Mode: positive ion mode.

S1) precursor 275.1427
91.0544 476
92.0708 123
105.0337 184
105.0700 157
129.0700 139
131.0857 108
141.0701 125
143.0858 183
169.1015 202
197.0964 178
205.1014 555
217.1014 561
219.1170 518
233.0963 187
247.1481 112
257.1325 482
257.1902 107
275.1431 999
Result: Composition C20H19O+; not identified further. Confidence 0.90. Elutes at 17.9 min.
Peaks: 91.0544 C7H7+ (C13H12O lost); 105.0337 C7H5O+ (C13H14 lost); 105.0700 C8H9+ (C12H10O lost); 129.0700 C10H9+ (C10H10O lost); 131.0857 C10H11+ (C10H8O lost); 141.0701 C11H9+ (C9H10O lost); 143.0858 C11H11+ (C9H8O lost); 169.1015 C13H13+ (C7H6O lost); 197.0964 C14H13O+ (C6H6 lost); 205.1014 C16H13+ (C4H6O lost); 217.1014 C17H13+ (C3H6O lost); 219.1170 C17H15+ (C3H4O lost); 233.0963 C17H13O+ (C3H6 lost); 247.1481 C19H19+ (CO lost); 257.1325 C20H17+ (H2O lost); 275.1431 C20H19O+ (precursor)
Chance of each structure for C20H18O [M+H]+: 2,6-dibenzylidenecyclohexan-1-one, O=C1C(=Cc2ccccc2)CCCC1=Cc1ccccc1 0.38; 3,4-dibenzylidenecyclohexan-1-one, O=C1CCC(=Cc2ccccc2)C(=Cc2ccccc2)C1 0.04; something else 0.58

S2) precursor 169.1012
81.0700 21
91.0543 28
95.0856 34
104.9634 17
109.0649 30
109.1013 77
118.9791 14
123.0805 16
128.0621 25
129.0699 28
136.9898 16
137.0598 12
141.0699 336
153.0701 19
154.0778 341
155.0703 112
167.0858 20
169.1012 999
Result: Composition C13H13+; not identified further. Confidence 0.99. Elutes at 17.1 min.
Peaks: 81.0700 C6H9+ (C7H4 lost); 91.0543 C7H7+ (C6H6 lost); 129.0699 C10H9+ (C3H4 lost); 141.0699 C11H9+ (C2H4 lost); 153.0701 C12H9+ (CH4 lost); 154.0778 C12H10+•; 169.1012 C13H13+ (precursor)

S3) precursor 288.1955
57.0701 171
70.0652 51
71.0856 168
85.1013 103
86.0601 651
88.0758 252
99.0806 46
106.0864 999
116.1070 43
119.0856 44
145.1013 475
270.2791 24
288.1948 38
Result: Ion formula probably C18H26NO2+. Confidence 0.51. Elutes at 17.4 min.
Peaks: 57.0701 C4H9+; 70.0652 C4H8N+; 71.0856 C5H11+; 85.1013 C6H13+; 86.0601 C4H8NO+; 88.0758 C4H10NO+; 99.0806 C6H11O+ (C12H15NO lost); 106.0864 C4H12NO2+ (C14H14 lost); 116.1070 C6H14NO+ (C12H12O lost); 119.0856 C9H11+ (C9H15NO2 lost); 145.1013 C11H13+ (C7H13NO2 lost); 288.1948 C18H26NO2+ (precursor)

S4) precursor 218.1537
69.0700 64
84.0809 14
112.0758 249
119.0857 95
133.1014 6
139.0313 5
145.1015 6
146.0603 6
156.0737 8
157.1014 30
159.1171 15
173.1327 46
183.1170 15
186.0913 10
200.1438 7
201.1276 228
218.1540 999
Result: C14H20NO+; most likely C14H19NO as [M+H]+. No structure assigned. Confidence 0.86. Elutes at 17.8 min.
Peaks: 69.0700 C5H9+ (C9H11NO lost); 84.0809 C5H10N+ (C9H10O lost); 112.0758 C6H10NO+ (C8H10 lost); 119.0857 C9H11+ (C5H9NO lost); 157.1014 C12H13+ (C2H7NO lost); 159.1171 C12H15+ (C2H5NO lost); 173.1327 C13H17+ (CH3NO lost); 183.1170 C14H15+ (H2O + NH3 lost); 201.1276 C14H17O+ (NH3 lost); 218.1540 C14H20NO+ (precursor)

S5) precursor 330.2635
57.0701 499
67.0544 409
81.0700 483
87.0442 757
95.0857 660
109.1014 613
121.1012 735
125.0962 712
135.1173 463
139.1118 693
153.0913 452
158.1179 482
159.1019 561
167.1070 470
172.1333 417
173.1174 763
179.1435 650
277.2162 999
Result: Ion formula probably C18H36NO4+. Confidence 0.84. Elutes at 17.8 min.
Peaks: 57.0701 C4H9+; 67.0544 C5H7+; 81.0700 C6H9+; 87.0442 C4H7O2+; 95.0857 C7H11+; 109.1014 C8H13+; 121.1012 C9H13+; 125.0962 C8H13O+; 135.1173 C10H15+ (C8H21NO4 lost); 139.1118 C9H15O+ (C9H21NO3 lost); 153.0913 C9H13O2+ (C9H23NO2 lost); 158.1179 C8H16NO2+ (C10H20O2 lost); 159.1019 C8H15O3+ (C10H21NO lost); 167.1070 C10H15O2+ (C8H21NO2 lost); 172.1333 C9H18NO2+ (C9H18O2 lost); 173.1174 C9H17O3+ (C9H19NO lost); 179.1435 C12H19O+ (C6H17NO3 lost); 277.2162 C18H29O2+ (2 H2O + NH3 lost)

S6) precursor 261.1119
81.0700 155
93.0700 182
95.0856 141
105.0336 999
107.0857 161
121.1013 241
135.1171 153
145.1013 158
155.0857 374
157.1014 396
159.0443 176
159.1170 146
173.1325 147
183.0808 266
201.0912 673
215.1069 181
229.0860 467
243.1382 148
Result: Composition C15H17O4+; not identified further. Confidence 0.99. Elutes at 17.2 min.
Peaks: 81.0700 C6H9+ (C9H8O4 lost); 93.0700 C7H9+ (C8H8O4 lost); 95.0856 C7H11+ (C8H6O4 lost); 105.0336 C7H5O+ (C8H12O3 lost); 107.0857 C8H11+ (C7H6O4 lost); 121.1013 C9H13+ (C6H4O4 lost); 145.1013 C11H13+ (C4H4O4 lost); 155.0857 C12H11+ (C3H6O4 lost); 157.1014 C12H13+ (C3H4O4 lost); 159.0443 C10H7O2+ (C5H10O2 lost); 159.1170 C12H15+ (C3H2O4 lost); 173.1325 C13H17+ (C2O4 lost); 183.0808 C13H11O+ (C2H6O3 lost); 201.0912 C13H13O2+ (C2H4O2 lost); 215.1069 C14H15O2+ (CH2O2 lost); 229.0860 C14H13O3+ (CH4O lost)

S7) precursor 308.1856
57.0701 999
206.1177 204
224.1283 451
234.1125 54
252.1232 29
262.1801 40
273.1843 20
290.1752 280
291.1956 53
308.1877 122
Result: C17H26NO4+; most likely C17H25NO4 as [M+H]+. No structure assigned. Confidence 0.93. Elutes at 18.0 min.
Peaks: 57.0701 C4H9+; 206.1177 C12H16NO2+ (C5H10O2 lost); 224.1283 C12H18NO3+ (C5H8O lost); 234.1125 C13H16NO3+ (C4H10O lost); 262.1801 C16H24NO2+ (CH2O2 lost); 290.1752 C17H24NO3+ (H2O lost); 308.1877 C17H26NO4+ (precursor)

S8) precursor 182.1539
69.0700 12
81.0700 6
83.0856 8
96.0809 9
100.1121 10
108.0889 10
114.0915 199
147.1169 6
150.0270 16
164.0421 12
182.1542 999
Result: C11H20NO+; most likely C11H19NO as [M+H]+. No structure assigned. Confidence 0.93. Elutes at 16.4 min.
Peaks: 69.0700 C5H9+ (C6H11NO lost); 83.0856 C6H11+ (C5H9NO lost); 96.0809 C6H10N+ (C5H10O lost); 100.1121 C6H14N+ (C5H6O lost); 114.0915 C6H12NO+ (C5H8 lost); 182.1542 C11H20NO+ (precursor)
Chance of each structure for C11H19NO [M+H]+: 1-cyclopentylazepan-2-one, O=C1CCCCCN1C1CCCC1 0.10; N-cyclopentylcyclopentanecarboxamide, O=C(NC1CCCC1)C1CCCC1 0.05; something else 0.85

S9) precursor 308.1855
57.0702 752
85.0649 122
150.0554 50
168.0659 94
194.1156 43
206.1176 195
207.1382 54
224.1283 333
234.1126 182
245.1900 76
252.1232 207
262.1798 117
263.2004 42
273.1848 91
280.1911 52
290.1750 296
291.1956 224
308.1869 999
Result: C17H26NO4+; most likely C17H25NO4 as [M+H]+. No structure assigned. Confidence 0.90. Elutes at 17.3 min.
Peaks: 57.0702 C4H9+; 85.0649 C5H9O+; 150.0554 C8H8NO2+ (C9H18O2 lost); 168.0659 C8H10NO3+ (C9H16O lost); 206.1176 C12H16NO2+ (C5H10O2 lost); 207.1382 C13H19O2+ (C4H7NO2 lost); 224.1283 C12H18NO3+ (C5H8O lost); 234.1126 C13H16NO3+ (C4H10O lost); 252.1232 C13H18NO4+ (C4H8 lost); 262.1798 C16H24NO2+ (CH2O2 lost); 280.1911 C16H26NO3+ (CO lost); 290.1750 C17H24NO3+ (H2O lost); 308.1869 C17H26NO4+ (precursor)

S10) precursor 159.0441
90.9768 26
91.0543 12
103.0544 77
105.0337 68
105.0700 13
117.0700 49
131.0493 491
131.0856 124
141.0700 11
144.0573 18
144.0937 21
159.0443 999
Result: Composition C10H7O2+; not identified further. Confidence 1.00. Elutes at 17.3 min.
Peaks: 103.0544 C8H7+ (C2O2 lost); 105.0337 C7H5O+ (C3H2O lost); 131.0493 C9H7O+ (CO lost); 159.0443 C10H7O2+ (precursor)
Chance of each structure for C10H6O2 [M+H]+: 1,2-Naphthoquinone, O=C1C=Cc2ccccc2C1=O 0.11; 1,4-Naphthoquinone, O=C1C=CC(=O)c2ccccc21 0.10; something else 0.79

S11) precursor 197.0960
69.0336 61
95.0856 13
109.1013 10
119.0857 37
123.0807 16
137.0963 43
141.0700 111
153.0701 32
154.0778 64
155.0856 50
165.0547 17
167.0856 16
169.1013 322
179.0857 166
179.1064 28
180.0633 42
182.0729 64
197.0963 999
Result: Composition C14H13O+; not identified further. Confidence 0.99. Elutes at 17.1 min.
Peaks: 69.0336 C4H5O+ (C10H8 lost); 141.0700 C11H9+ (C3H4O lost); 153.0701 C12H9+ (C2H4O lost); 154.0778 C12H10+•; 155.0856 C12H11+ (C2H2O lost); 167.0856 C13H11+ (CH2O lost); 169.1013 C13H13+ (CO lost); 179.0857 C14H11+ (H2O lost); 182.0729 C13H10O+•; 197.0963 C14H13O+ (precursor)

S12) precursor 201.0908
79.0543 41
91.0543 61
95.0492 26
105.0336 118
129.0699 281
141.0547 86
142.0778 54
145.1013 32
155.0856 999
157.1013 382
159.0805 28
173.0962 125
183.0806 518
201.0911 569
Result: Composition C13H13O2+; not identified further. Confidence 1.00. Possibly an in-source product of S6. Elutes at 17.2 min.
Peaks: 79.0543 C6H7+ (C7H6O2 lost); 91.0543 C7H7+ (C6H6O2 lost); 105.0336 C7H5O+ (C6H8O lost); 129.0699 C10H9+ (C3H4O2 lost); 155.0856 C12H11+ (CH2O2 lost); 157.1013 C12H13+ (CO2 lost); 173.0962 C12H13O+ (CO lost); 183.0806 C13H11O+ (H2O lost); 201.0911 C13H13O2+ (precursor)

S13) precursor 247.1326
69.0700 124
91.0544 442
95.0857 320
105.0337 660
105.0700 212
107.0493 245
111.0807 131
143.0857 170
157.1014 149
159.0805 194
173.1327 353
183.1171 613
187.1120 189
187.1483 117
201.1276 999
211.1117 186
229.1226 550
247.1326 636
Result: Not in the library, but it fragments like Terrecyclic Acid (C=C1C(=O)CC2C3CCC(C(=O)O)C12CC3(C)C) offset by -2.0157 = -H2. Formula C15H18O3, [M+H]+. The scaffold is a hypothesis. Elutes at 16.2 min.
Peaks: 91.0544 C7H7+ (C8H12O3 lost); 95.0857 C7H11+ (C8H8O3 lost); 105.0700 C8H9+ (C7H10O3 lost); 107.0493 C7H7O+ (C8H12O2 lost); 143.0857 C11H11+ (C4H8O3 lost); 157.1014 C12H13+ (C3H6O3 lost); 159.0805 C11H11O+ (C4H8O2 lost); 173.1327 C13H17+ (C2H2O3 lost); 183.1171 C14H15+ (CH2O2 + H2O lost); 187.1120 C13H15O+ (C2H4O2 lost); 201.1276 C14H17O+ (CH2O2 lost); 211.1117 C15H15O+ (2 H2O lost); 229.1226 C15H17O2+ (H2O lost); 247.1326 C15H19O3+ (precursor)

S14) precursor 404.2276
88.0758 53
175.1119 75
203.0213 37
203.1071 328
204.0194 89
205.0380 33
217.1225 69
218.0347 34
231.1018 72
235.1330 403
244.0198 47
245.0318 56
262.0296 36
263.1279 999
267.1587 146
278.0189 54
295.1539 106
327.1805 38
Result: Unassigned. Elutes at 17.2 min.

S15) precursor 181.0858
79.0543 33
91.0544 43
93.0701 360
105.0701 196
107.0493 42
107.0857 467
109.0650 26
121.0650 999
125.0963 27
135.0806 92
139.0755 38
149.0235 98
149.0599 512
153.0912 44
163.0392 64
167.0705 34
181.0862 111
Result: Composition C10H13O3+; not identified further. Confidence 1.00. Elutes at 17.4 min.
Peaks: 91.0544 C7H7+ (C3H6O3 lost); 93.0701 C7H9+ (C3H4O3 lost); 105.0701 C8H9+ (C2H4O3 lost); 107.0493 C7H7O+ (C3H6O2 lost); 107.0857 C8H11+ (C2H2O3 lost); 121.0650 C8H9O+ (C2H4O2 lost); 135.0806 C9H11O+ (CH2O2 lost); 149.0599 C9H9O2+ (CH4O lost); 153.0912 C9H13O2+ (CO lost); 181.0862 C10H13O3+ (precursor)

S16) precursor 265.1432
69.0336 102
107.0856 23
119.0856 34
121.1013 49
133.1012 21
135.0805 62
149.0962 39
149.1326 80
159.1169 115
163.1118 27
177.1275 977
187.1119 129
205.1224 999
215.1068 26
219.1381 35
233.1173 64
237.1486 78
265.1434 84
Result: Composition C15H21O4+; not identified further. Likely class: Prenol lipids. Confidence 1.00. Elutes at 17.4 min.
Peaks: 69.0336 C4H5O+ (C11H16O3 lost); 121.1013 C9H13+ (C6H8O4 lost); 135.0805 C9H11O+ (C6H10O3 lost); 149.1326 C11H17+ (C4H4O4 lost); 159.1169 C12H15+ (C3H6O4 lost); 177.1275 C12H17O+ (C3H4O3 lost); 187.1119 C13H15O+ (C2H6O3 lost); 205.1224 C13H17O2+ (C2H4O2 lost); 233.1173 C14H17O3+ (CH4O lost); 237.1486 C14H21O3+ (CO lost); 265.1434 C15H21O4+ (precursor)

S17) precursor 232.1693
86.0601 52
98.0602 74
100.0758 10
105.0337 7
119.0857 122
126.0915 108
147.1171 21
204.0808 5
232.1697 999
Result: C15H22NO+; most likely C15H21NO as [M+H]+. No structure assigned. Likely class: Benzene and substituted derivatives. Confidence 0.97. Elutes at 17.9 min.
Peaks: 86.0601 C4H8NO+ (C11H14 lost); 98.0602 C5H8NO+ (C10H14 lost); 100.0758 C5H10NO+ (C10H12 lost); 105.0337 C7H5O+ (C8H17N lost); 119.0857 C9H11+ (C6H11NO lost); 126.0915 C7H12NO+ (C8H10 lost); 147.1171 C11H15+ (C4H7NO lost); 232.1697 C15H22NO+ (precursor)

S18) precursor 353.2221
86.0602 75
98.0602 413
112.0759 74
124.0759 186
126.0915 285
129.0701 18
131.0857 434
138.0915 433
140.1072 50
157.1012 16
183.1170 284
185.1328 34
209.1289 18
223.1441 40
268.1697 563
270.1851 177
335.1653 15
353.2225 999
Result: Composition C22H29N2O2+; not identified further. Confidence 0.99. Elutes at 16.8 min.
Peaks: 86.0602 C4H8NO+; 98.0602 C5H8NO+; 112.0759 C6H10NO+; 124.0759 C7H10NO+; 126.0915 C7H12NO+; 131.0857 C10H11+; 138.0915 C8H12NO+; 140.1072 C8H14NO+; 183.1170 C14H15+ (C8H14N2O2 lost); 185.1328 C14H17+ (C8H12N2O2 lost); 223.1441 C12H19N2O2+ (C10H10 lost); 268.1697 C18H22NO+ (C4H7NO lost); 270.1851 C18H24NO+ (C4H5NO lost); 353.2225 C22H29N2O2+ (precursor)

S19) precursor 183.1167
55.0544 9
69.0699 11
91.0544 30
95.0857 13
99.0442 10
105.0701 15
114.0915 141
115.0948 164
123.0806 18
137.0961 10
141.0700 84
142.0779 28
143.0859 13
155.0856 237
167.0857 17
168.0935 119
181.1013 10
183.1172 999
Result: Composition C14H15+; not identified further. Confidence 0.99. Elutes at 16.2 min.
Peaks: 69.0699 C5H9+ (C9H6 lost); 91.0544 C7H7+ (C7H8 lost); 95.0857 C7H11+ (C7H4 lost); 105.0701 C8H9+ (C6H6 lost); 141.0700 C11H9+ (C3H6 lost); 142.0779 C11H10+•; 143.0859 C11H11+ (C3H4 lost); 155.0856 C12H11+ (C2H4 lost); 167.0857 C13H11+ (CH4 lost); 168.0935 C13H12+•; 183.1172 C14H15+ (precursor)

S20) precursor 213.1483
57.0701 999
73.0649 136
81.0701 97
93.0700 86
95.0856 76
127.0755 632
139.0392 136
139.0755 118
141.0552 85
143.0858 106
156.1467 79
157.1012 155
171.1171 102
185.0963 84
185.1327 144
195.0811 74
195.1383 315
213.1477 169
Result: Composition C12H21O3+; not identified further. Confidence 1.00. Elutes at 17.6 min.
Peaks: 57.0701 C4H9+ (C8H12O3 lost); 73.0649 C4H9O+ (C8H12O2 lost); 81.0701 C6H9+ (C6H12O3 lost); 93.0700 C7H9+ (C5H12O3 lost); 95.0856 C7H11+ (C5H10O3 lost); 127.0755 C7H11O2+ (C5H10O lost); 139.0755 C8H11O2+ (C4H10O lost); 141.0552 C7H9O3+ (C5H12 lost); 143.0858 C11H11+ (CH10O3 lost); 195.1383 C12H19O2+ (H2O lost); 213.1477 C12H21O3+ (precursor)

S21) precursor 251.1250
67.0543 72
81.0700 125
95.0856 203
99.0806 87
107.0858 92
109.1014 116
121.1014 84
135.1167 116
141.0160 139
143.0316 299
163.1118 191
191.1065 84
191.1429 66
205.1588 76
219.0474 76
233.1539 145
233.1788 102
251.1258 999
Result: Composition C12H20NaO4+; not identified further. Another ion of the same compound would help confirm this. Confidence 0.90. Elutes at 17.1 min.
Peaks: 67.0543 C5H7+ (C7H13NaO4 lost); 81.0700 C6H9+ (C6H11NaO4 lost); 95.0856 C7H11+ (C5H9NaO4 lost); 99.0806 C6H11O+ (C6H9NaO3 lost); 107.0858 C8H11+ (C4H9NaO4 lost); 109.1014 C8H13+ (C4H7NaO4 lost); 121.1014 C9H13+ (C3H7NaO4 lost); 135.1167 C10H15+ (C2H5NaO4 lost); 141.0160 C4H6NaO4+ (C8H14 lost); 143.0316 C4H8NaO4+ (C8H12 lost); 163.1118 C11H15O+ (CH5NaO3 lost); 191.1065 C12H15O2+ (H5NaO2 lost); 251.1258 C12H20NaO4+ (precursor)

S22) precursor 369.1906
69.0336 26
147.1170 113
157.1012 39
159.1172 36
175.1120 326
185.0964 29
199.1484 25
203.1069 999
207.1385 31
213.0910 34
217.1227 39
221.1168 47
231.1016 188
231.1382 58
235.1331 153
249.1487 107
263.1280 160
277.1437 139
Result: C19H29O7+; most likely C19H28O7 as [M+H]+. No structure assigned. Confidence 0.95. Elutes at 17.8 min.
Peaks: 147.1170 C11H15+; 175.1120 C12H15O+ (C7H14O6 lost); 203.1069 C13H15O2+ (C6H14O5 lost); 221.1168 C13H17O3+ (C6H12O4 lost); 231.1382 C15H19O2+ (C4H10O5 lost); 235.1331 C14H19O3+ (C5H10O4 lost); 249.1487 C15H21O3+ (C4H8O4 lost); 263.1280 C15H19O4+ (C4H10O3 lost); 277.1437 C16H21O4+ (C3H8O3 lost)

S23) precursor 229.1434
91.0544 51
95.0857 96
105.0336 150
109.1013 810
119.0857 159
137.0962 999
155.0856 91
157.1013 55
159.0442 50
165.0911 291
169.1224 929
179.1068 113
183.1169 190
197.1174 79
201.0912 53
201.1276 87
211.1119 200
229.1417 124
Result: C12H21O4+; most likely C12H20O4 as [M+H]+. No structure assigned. Confidence 0.95. Elutes at 16.6 min.
Peaks: 91.0544 C7H7+ (C5H14O4 lost); 95.0857 C7H11+ (C5H10O4 lost); 105.0336 C7H5O+ (C5H16O3 lost); 109.1013 C8H13+ (C4H8O4 lost); 119.0857 C9H11+ (C3H10O4 lost); 137.0962 C9H13O+ (C3H8O3 lost); 157.1013 C12H13+ (H8O4 lost); 165.0911 C10H13O2+ (C2H8O2 lost); 169.1224 C10H17O2+ (C2H4O2 lost); 179.1068 C11H15O2+ (CH6O2 lost); 197.1174 C11H17O3+ (CH4O lost); 229.1417 C12H21O4+ (precursor)

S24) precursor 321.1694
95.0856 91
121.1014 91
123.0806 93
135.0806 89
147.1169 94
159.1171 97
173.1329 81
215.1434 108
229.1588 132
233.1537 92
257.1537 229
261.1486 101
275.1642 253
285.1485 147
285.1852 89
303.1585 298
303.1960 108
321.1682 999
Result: Composition C18H25O5+; not identified further. Confidence 1.00. Elutes at 16.3 min.
Peaks: 95.0856 C7H11+; 121.1014 C9H13+; 123.0806 C8H11O+ (C10H14O4 lost); 135.0806 C9H11O+ (C9H14O4 lost); 147.1169 C11H15+ (C7H10O5 lost); 159.1171 C12H15+ (C6H10O5 lost); 173.1329 C13H17+ (C5H8O5 lost); 215.1434 C15H19O+ (C3H6O4 lost); 229.1588 C16H21O+ (C2H4O4 lost); 233.1537 C15H21O2+ (C3H4O3 lost); 257.1537 C17H21O2+ (CH2O2 + H2O lost); 261.1486 C16H21O3+ (C2H4O2 lost); 275.1642 C17H23O3+ (CH2O2 lost); 285.1485 C18H21O3+ (2 H2O lost); 303.1585 C18H23O4+ (H2O lost); 321.1682 C18H25O5+ (precursor)

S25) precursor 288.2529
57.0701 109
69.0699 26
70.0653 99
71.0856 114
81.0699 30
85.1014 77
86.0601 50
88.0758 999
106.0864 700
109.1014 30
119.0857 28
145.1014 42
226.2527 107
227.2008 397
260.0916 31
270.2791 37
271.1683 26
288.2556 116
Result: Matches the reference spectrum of Lauryl diethanolamide. Formula C16H33NO3, ion [M+H]+, structure CCCCCCCCCCCC(=O)N(CCO)CCO. Chain, branch and double-bond positions are not determined. Compound class: Lipids and lipid-like molecules > Fatty Acyls. Elutes at 17.7 min.
Peaks: 57.0701 C4H9+; 70.0653 C4H8N+; 71.0856 C5H11+; 81.0699 C6H9+; 85.1014 C6H13+; 88.0758 C4H10NO+; 106.0864 C4H12NO2+ (C12H22O lost); 109.1014 C8H13+ (C8H21NO3 lost); 227.2008 C14H27O2+ (C2H7NO lost); 288.2556 C16H34NO3+ (precursor)

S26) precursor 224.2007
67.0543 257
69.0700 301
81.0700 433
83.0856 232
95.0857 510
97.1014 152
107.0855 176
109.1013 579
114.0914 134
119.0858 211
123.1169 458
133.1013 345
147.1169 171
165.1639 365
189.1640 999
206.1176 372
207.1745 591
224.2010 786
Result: Composition C14H26NO+; not identified further. Confidence 0.98. Elutes at 17.3 min.
Peaks: 67.0543 C5H7+ (C9H19NO lost); 69.0700 C5H9+ (C9H17NO lost); 81.0700 C6H9+ (C8H17NO lost); 83.0856 C6H11+ (C8H15NO lost); 95.0857 C7H11+ (C7H15NO lost); 97.1014 C7H13+ (C7H13NO lost); 107.0855 C8H11+ (C6H15NO lost); 109.1013 C8H13+ (C6H13NO lost); 114.0914 C6H12NO+ (C8H14 lost); 119.0858 C9H11+ (C5H15NO lost); 123.1169 C9H15+ (C5H11NO lost); 147.1169 C11H15+ (C3H11NO lost); 165.1639 C12H21+ (C2H5NO lost); 189.1640 C14H21+ (H2O + NH3 lost); 207.1745 C14H23O+ (NH3 lost); 224.2010 C14H26NO+ (precursor)

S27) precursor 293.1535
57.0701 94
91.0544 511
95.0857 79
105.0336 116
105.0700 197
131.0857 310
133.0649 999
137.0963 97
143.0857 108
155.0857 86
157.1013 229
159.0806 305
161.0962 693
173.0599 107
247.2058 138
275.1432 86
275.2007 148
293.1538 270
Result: Composition C20H21O2+; not identified further. Confidence 0.98. Elutes at 18.0 min.
Peaks: 57.0701 C4H9+; 91.0544 C7H7+; 95.0857 C7H11+ (C13H10O2 lost); 105.0336 C7H5O+ (C13H16O lost); 105.0700 C8H9+ (C12H12O2 lost); 131.0857 C10H11+ (C10H10O2 lost); 133.0649 C9H9O+ (C11H12O lost); 137.0963 C9H13O+ (C11H8O lost); 143.0857 C11H11+ (C9H10O2 lost); 155.0857 C12H11+ (C8H10O2 lost); 157.1013 C12H13+ (C8H8O2 lost); 159.0806 C11H11O+ (C9H10O lost); 161.0962 C11H13O+ (C9H8O lost); 173.0599 C11H9O2+ (C9H12 lost); 275.1432 C20H19O+ (H2O lost); 293.1538 C20H21O2+ (precursor)

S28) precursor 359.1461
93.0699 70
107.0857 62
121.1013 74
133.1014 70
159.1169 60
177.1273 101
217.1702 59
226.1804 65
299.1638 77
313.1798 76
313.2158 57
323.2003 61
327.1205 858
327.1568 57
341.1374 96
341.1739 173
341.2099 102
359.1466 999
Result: C18H24NaO6+; most likely C18H24O6 as [M+Na]+. No structure assigned. Confidence 0.91. Elutes at 16.4 min.
Peaks: 93.0699 C7H9+; 107.0857 C8H11+; 121.1013 C9H13+; 133.1014 C10H13+; 159.1169 C12H15+; 177.1273 C12H17O+ (C6H7NaO5 lost); 327.1205 C17H20NaO5+ (CH4O lost); 341.1374 C18H22NaO5+ (H2O lost); 359.1466 C18H24NaO6+ (precursor)

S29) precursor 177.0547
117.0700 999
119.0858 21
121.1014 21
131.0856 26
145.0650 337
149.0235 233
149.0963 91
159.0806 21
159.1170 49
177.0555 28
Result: Ion formula probably C10H9O3+. Confidence 0.79. Elutes at 16.6 min.
Peaks: 149.0235 C8H5O3+ (C2H4 lost); 177.0555 C10H9O3+ (precursor)

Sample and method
Instrument: Q Exactive HF
Sample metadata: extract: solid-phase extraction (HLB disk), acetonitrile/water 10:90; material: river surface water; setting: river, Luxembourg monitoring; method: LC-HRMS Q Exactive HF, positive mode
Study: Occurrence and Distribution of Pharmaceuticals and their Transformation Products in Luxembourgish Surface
